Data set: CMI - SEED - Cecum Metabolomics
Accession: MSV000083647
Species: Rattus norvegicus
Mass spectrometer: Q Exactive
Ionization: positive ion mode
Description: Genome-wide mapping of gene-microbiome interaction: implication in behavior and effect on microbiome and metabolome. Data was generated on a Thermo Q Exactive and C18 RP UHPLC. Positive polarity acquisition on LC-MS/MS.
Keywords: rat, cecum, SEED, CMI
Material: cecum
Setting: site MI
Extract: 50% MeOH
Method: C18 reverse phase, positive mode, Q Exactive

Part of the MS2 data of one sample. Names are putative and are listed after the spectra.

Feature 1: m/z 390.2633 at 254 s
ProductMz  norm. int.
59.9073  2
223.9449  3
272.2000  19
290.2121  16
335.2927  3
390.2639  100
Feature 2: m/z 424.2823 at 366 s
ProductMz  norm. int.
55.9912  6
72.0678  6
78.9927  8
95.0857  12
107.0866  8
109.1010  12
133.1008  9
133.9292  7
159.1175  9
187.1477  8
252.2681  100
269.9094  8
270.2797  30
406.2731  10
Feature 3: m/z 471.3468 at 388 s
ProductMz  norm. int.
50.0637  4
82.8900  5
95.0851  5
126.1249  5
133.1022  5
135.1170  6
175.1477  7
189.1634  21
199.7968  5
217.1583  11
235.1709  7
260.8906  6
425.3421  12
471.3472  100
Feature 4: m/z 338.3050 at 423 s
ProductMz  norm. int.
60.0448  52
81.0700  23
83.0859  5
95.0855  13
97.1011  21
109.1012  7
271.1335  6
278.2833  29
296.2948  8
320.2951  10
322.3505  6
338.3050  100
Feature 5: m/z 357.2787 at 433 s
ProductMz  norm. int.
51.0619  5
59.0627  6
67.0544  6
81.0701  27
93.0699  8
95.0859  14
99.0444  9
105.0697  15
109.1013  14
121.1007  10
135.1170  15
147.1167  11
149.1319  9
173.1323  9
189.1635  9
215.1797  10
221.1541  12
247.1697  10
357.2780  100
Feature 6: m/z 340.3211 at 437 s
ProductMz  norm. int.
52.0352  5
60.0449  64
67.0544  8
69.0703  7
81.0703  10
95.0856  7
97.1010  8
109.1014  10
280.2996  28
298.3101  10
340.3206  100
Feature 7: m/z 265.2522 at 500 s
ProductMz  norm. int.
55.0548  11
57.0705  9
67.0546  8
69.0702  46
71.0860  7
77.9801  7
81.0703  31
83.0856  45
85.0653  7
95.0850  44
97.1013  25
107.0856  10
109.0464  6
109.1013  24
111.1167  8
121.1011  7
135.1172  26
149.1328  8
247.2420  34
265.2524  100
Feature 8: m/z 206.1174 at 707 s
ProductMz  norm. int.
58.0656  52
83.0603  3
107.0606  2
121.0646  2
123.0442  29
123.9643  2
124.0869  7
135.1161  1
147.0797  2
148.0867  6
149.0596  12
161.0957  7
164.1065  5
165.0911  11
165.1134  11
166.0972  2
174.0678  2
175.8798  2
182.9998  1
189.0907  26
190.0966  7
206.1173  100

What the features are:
1 (390.2633): Ion formula C23H36NO4+; adduct and structure open. Estimated probability 0.98.
Assigned peaks: 390.2639 = precursor | 290.2121 = C18H28NO2+ | 272.2000 = C18H26NO+
2 (424.2823): Ion formula C20H43NO6P+; adduct and structure open. Likely class: Glycerophospholipids. Estimated probability 0.93.
Assigned peaks: 406.2731 = C20H41NO5P+ (loss of H2O) | 270.2797 = C17H36NO+ | 252.2681 = C17H34N+ | 187.1477 = C14H19+ | 159.1175 = C12H15+ | 133.1008 = C10H13+ | 109.1010 = C8H13+ | 95.0857 = C7H11+
3 (471.3468): Ion formula C30H47O4+; adduct and structure open. Likely class: Prenol lipids.
Assigned peaks: 471.3472 = precursor | 425.3421 = C29H45O2+ (loss of CH2O2) | 217.1583 = C15H21O+ | 189.1634 = C14H21+ | 175.1477 = C13H19+ | 135.1170 = C10H15+ | 95.0851 = C7H11+
Ranked candidates for C30H46O4 [M+H]+: 0.23 enoxolone, CC1(C(=O)O)CCC2(C)CCC3(C)C(=CC(=O)C4C5(C)CCC(O)C(C)(C)C5CCC43C)C2C1 | 0.19 Obtusilin, CC1CCC2(C(=O)O)CCC3(C)C(=CC(=O)C4C5(C)CCC(O)C(C)(C)C5CCC43C)C2C1C | 0.11 COC(=O)C1CCC2(C)CCC3(C)C(=CC(=O)C4C5(C)CCC(O)C(C)(C)C5CCC43C)C2C1 | 0.09 CC1(OC=O)CCC2(C)CCC3(C)C(=CC(=O)C4C5(C)CCC(O)C(C)(C)C5CCC43C)C2C1 | 0.07 CC1(C)CCC2(C(=O)O)CCC3(C)C(=CC(=O)C4C5(C)CCC(O)C(C)(C)C5CCC43C)C2C1 | 0.31 something else
4 (338.3050): Ion formula C21H40NO2+; adduct and structure open.
Assigned peaks: 338.3050 = precursor | 320.2951 = C21H38NO+ (loss of H2O) | 296.2948 = C19H38NO+ (loss of C2H2O) | 278.2833 = C19H36N+ (loss of C2H4O2) | 109.1012 = C8H13+ | 97.1011 = C7H13+ | 95.0855 = C7H11+ | 83.0859 = C6H11+ | 81.0700 = C6H9+ | 60.0448 = C2H6NO+
5 (357.2787): Ion formula C24H37O2+; adduct and structure open. Likely class: Steroids and steroid derivatives. Estimated probability 1.00.
Assigned peaks: 357.2780 = precursor | 247.1697 = C16H23O2+ | 221.1541 = C14H21O2+ | 215.1797 = C16H23+ | 189.1635 = C14H21+ | 173.1323 = C13H17+ | 149.1319 = C11H17+ | 147.1167 = C11H15+ | 135.1170 = C10H15+ | 121.1007 = C9H13+ | 109.1013 = C8H13+ | 105.0697 = C8H9+ | 99.0444 = C5H7O2+ | 95.0859 = C7H11+ | 93.0699 = C7H9+ | 81.0701 = C6H9+ | 67.0544 = C5H7+
6 (340.3211): Ion formula C21H42NO2+; adduct and structure open. Likely class: Carboxylic acids and derivatives.
Assigned peaks: 340.3206 = precursor | 298.3101 = C19H40NO+ (loss of C2H2O) | 280.2996 = C19H38N+ (loss of C2H4O2) | 109.1014 = C8H13+ | 97.1010 = C7H13+ | 95.0856 = C7H11+ | 81.0703 = C6H9+ | 69.0703 = C5H9+ | 67.0544 = C5H7+ | 60.0449 = C2H6NO+
7 (265.2522): Ion formula C18H33O+; adduct and structure open. Estimated probability 1.00.
Assigned peaks: 265.2524 = precursor | 247.2420 = C18H31+ (loss of H2O) | 149.1328 = C11H17+ | 135.1172 = C10H15+ | 121.1011 = C9H13+ | 111.1167 = C8H15+ | 109.1013 = C8H13+ | 107.0856 = C8H11+ | 97.1013 = C7H13+ | 95.0850 = C7H11+ | 85.0653 = C5H9O+ | 83.0856 = C6H11+ | 81.0703 = C6H9+ | 71.0860 = C5H11+ | 69.0702 = C5H9+ | 67.0546 = C5H7+ | 57.0705 = C4H9+ | 55.0548 = C4H7+
8 (206.1174): Ion formula C12H16NO2+; adduct and structure open. Estimated probability 0.99.
Assigned peaks: 206.1173 = precursor | 189.0907 = C12H13O2+ (loss of NH3) | 165.0911 = C10H13O2+ (loss of C2H3N) | 164.1065 = C10H14NO+ (loss of C2H2O) | 161.0957 = C11H13O+ (loss of CH3NO) | 149.0596 = C9H9O2+ (loss of C3H7N) | 123.0442 = C7H7O2+ (loss of C5H9N) | 58.0656 = C3H8N+
